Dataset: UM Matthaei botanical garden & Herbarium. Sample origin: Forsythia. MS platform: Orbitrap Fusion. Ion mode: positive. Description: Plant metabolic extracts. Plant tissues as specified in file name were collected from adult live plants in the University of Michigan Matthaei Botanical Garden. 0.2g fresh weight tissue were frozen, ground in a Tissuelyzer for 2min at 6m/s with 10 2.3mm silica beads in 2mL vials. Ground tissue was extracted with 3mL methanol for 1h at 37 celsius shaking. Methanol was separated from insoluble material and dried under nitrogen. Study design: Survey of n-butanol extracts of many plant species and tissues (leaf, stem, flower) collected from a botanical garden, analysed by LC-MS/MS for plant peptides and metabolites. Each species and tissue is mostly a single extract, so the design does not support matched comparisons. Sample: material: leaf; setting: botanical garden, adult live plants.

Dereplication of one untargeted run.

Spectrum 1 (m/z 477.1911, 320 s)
137.060,60.0% (C8H9O2+)
151.075,14.3% (C9H11O2+)
163.039,37.4% (C9H7O3+)
163.075,17.5% (C10H11O2+)
165.091,22.6% (C10H13O2+)
203.107,7.6% (C13H15O2+)
223.075,16.6% (C15H11O2+)
225.091,17.5% (C15H13O2+)
241.086,6.7% (C15H13O3+)
249.091,13.9% (C17H13O2+)
255.102,100.0% (C16H15O3+)
257.117,11.7% (C16H17O3+)
281.117,9.9% (C18H17O3+ (C10H12O4 lost))
309.112,8.9% (C19H17O4+ (C9H12O3 lost))
315.196,13.7%
399.159,11.1% (C26H23O4+ (C2H6O3 lost))
409.143,8.4% (C27H21O4+ (CH8O3 lost))
427.155,9.5% (C27H23O5+ (CH6O2 lost))
431.186,42.3% (C27H27O5+ (CH2O2 lost))
441.170,18.8% (C28H25O5+ (2 H2O lost))
459.180,52.1% (C28H27O6+ (H2O lost))
477.194,23.2% (C28H29O7+ precursor)
-> Composition C28H29O7+; not identified further.

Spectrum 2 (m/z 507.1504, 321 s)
137.060,8.5% (C8H9O2+)
153.055,12.5% (C8H9O3+)
163.039,100.0% (C9H7O3+)
175.075,4.7% (C11H11O2+)
285.112,10.6% (C17H17O4+)
-> Composition C24H27O12+; not identified further.

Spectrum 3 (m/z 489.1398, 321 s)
99.044,4.3% (C5H7O2+)
153.055,35.6% (C8H9O3+)
163.039,100.0% (C9H7O3+)
181.050,6.1% (C9H9O4+)
233.081,4.6% (C13H13O4+)
261.076,7.5% (C14H13O5+)
291.086,6.9% (C15H15O6+ (C9H10O5 lost))
-> Best ion formula, uncertain: C24H25O11+.

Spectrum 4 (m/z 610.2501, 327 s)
71.050,7.6% (C4H7O+)
85.029,19.2% (C4H5O2+)
109.029,8.3% (C6H5O2+)
127.039,14.7% (C6H7O3+)
129.055,7.1% (C6H9O3+)
137.060,81.0% (C8H9O2+)
145.050,5.8% (C6H9O4+)
149.060,4.2% (C9H9O2+)
151.076,13.5% (C9H11O2+)
163.039,100.0% (C9H7O3+)
177.091,13.1% (C11H13O2+)
237.112,18.3% (C13H17O4+)
295.132,7.9%
305.117,27.4% (C20H17O3+)
323.129,17.6% (C20H19O4+)
325.092,22.2% (C15H17O8+)
337.144,12.9% (C21H21O4+)
355.154,68.2% (C21H23O5+)
373.164,61.1% (C21H25O6+)
-> Likely formula C29H36O13 ([M+NH4]+, ion C29H40NO13+).
Possible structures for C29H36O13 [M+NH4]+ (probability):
- COc1ccc(CC2COC(=O)C2Cc2ccc(OC3OC(COC(=O)CO)C(O)C(O)C3O)c(OC)c2)cc1OC (in silico): 0.19
- something else: 0.81

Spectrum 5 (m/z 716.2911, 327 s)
85.029,4.8% (C4H5O2+)
137.060,43.6% (C8H9O2+)
149.060,5.5% (C9H9O2+)
151.076,17.1% (C9H11O2+)
153.054,4.3% (C8H9O3+)
163.075,5.2% (C10H11O2+)
175.076,8.7% (C11H11O2+)
187.076,6.4% (C12H11O2+)
247.097,4.0% (C14H15O4+)
255.101,9.5%
285.113,21.5% (C17H17O4+)
287.128,36.0% (C17H19O4+)
311.128,7.0% (C19H19O4+)
337.143,9.8%
355.155,10.8% (C21H23O5+)
365.138,14.1% (C22H21O5+)
371.148,7.6%
383.149,30.8% (C22H23O6+)
461.195,7.8%
471.179,7.5%
489.191,21.9% (C29H29O7+)
507.202,100.0% (C29H31O8+)
-> Likely formula C36H42O14 ([M+NH4]+, ion C36H46NO14+).

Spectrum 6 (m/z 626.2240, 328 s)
81.034,5.6% (C5H5O+)
97.029,4.1% (C5H5O2+)
106.029,35.7% (C6H4NO+)
109.029,11.2% (C6H5O2+)
124.040,66.4% (C6H6NO2+)
127.039,9.2% (C6H7O3+)
137.060,25.2% (C8H9O2+)
163.075,4.4% (C10H11O2+)
250.071,27.8% (C12H12NO5+)
268.082,100.0% (C12H14NO6+)
291.101,4.5% (C19H15O3+)
323.128,6.8% (C20H19O4+)
341.139,21.3% (C20H21O5+)
359.149,7.2% (C20H23O6+)
626.223,26.8% (C32H36NO12+ precursor)
-> Likely formula C32H35NO12 ([M+H]+, ion C32H36NO12+).
Possible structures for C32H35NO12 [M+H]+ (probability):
- COc1cc(CC2COC(=O)C2Cc2ccc(OC3OC(COC(=O)c4cccnc4)C(O)C(O)C3O)c(OC)c2)ccc1O (in silico): 0.12
- something else: 0.88

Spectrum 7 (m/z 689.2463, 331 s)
152.034,4.9% (C7H6NO3+)
204.029,33.5% (C10H6NO4+)
222.040,27.7% (C10H8NO5+)
236.055,10.9% (C11H10NO5+)
301.119,7.2% (C16H17N2O4+)
376.165,23.4% (C19H24N2O6+•)
418.176,67.1% (C24H24N3O4+)
436.187,100.0% (C24H26N3O5+)
462.166,13.7% (C25H24N3O6+)
593.203,15.4%
611.214,19.2% (C33H31N4O8+ (C2H6O3 lost))
621.197,8.8%
639.208,28.7% (C34H31N4O9+ (CH6O2 lost))
-> Likely formula C35H36N4O11 ([M+H]+, ion C35H37N4O11+).

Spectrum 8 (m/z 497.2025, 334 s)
57.034,4.1% (C3H5O+)
127.039,5.1% (C6H7O3+)
161.096,42.5% (C11H13O+)
173.096,42.0% (C12H13O+)
231.138,26.5% (C15H19O2+)
249.149,100.0% (C15H21O3+)
-> Composition C24H33O11+; not identified further.
